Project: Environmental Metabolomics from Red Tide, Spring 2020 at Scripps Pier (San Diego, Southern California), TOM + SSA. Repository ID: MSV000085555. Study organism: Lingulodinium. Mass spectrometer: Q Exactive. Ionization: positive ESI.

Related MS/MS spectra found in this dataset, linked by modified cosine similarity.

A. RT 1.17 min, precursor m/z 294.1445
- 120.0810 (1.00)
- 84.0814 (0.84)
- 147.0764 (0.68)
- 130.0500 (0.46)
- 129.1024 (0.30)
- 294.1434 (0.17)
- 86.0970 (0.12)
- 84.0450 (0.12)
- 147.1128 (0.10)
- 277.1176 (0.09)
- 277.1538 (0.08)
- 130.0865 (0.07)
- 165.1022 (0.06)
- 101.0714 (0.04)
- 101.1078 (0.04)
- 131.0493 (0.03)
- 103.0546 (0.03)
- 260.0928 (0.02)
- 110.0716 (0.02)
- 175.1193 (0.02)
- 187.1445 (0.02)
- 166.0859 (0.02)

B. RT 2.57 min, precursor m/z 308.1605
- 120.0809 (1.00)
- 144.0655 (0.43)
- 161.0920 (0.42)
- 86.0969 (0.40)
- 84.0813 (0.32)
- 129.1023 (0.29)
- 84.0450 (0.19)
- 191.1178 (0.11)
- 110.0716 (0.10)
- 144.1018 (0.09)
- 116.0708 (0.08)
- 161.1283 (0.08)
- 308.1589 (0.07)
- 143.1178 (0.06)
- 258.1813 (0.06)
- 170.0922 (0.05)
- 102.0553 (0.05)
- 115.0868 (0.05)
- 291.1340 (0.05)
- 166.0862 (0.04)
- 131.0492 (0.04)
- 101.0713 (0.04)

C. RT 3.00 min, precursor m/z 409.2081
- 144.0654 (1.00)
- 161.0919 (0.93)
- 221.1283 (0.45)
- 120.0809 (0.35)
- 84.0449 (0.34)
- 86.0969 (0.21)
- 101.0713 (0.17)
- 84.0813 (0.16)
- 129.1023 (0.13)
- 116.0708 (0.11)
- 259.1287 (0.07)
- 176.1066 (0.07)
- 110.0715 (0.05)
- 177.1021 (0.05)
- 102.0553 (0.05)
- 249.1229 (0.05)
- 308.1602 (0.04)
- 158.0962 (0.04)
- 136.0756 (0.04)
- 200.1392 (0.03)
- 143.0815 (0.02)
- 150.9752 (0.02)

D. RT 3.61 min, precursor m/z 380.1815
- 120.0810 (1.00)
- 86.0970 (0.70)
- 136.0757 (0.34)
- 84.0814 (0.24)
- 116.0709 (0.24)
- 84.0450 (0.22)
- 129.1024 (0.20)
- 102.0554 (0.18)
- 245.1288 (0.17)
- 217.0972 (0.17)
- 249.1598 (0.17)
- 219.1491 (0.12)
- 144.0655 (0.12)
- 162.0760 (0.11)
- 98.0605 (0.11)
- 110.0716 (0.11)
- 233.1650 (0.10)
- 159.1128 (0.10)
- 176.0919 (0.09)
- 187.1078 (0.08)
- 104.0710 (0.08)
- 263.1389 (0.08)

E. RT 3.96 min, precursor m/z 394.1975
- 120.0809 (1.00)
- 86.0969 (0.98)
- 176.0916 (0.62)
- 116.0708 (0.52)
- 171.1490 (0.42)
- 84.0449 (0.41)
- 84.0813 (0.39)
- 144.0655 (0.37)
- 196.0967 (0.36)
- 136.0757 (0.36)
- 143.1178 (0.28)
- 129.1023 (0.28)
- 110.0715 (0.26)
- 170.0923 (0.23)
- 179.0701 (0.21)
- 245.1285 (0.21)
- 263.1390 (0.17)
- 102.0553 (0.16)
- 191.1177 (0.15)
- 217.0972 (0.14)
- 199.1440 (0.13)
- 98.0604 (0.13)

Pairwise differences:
B - A: 14.0160 (+CH2)
C - B: 101.0476 (+C4H7NO2)
D - B: 72.0210 (+C3H4O2)
E - D: 14.0160 (+CH2)

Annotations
A: Level 2: Phe-Gln | C14H19N3O4 | [M+H]+ | NC(=O)CCC(NC(=O)C(N)Cc1ccccc1)C(=O)O. (Carboxylic acids and derivatives)
B: C15H22N3O4+; most likely C15H21N3O4 as [M+H]+. No structure assigned. Class: Carboxylic acids and derivatives. (p = 0.96)
C: C19H29N4O6+; most likely C19H28N4O6 as [M+H]+. No structure assigned.
D: C18H26N3O6+; most likely C18H25N3O6 as [M+H]+. No structure assigned.
E: C19H28N3O6+; most likely C19H27N3O6 as [M+H]+. No structure assigned. (p = 0.96)
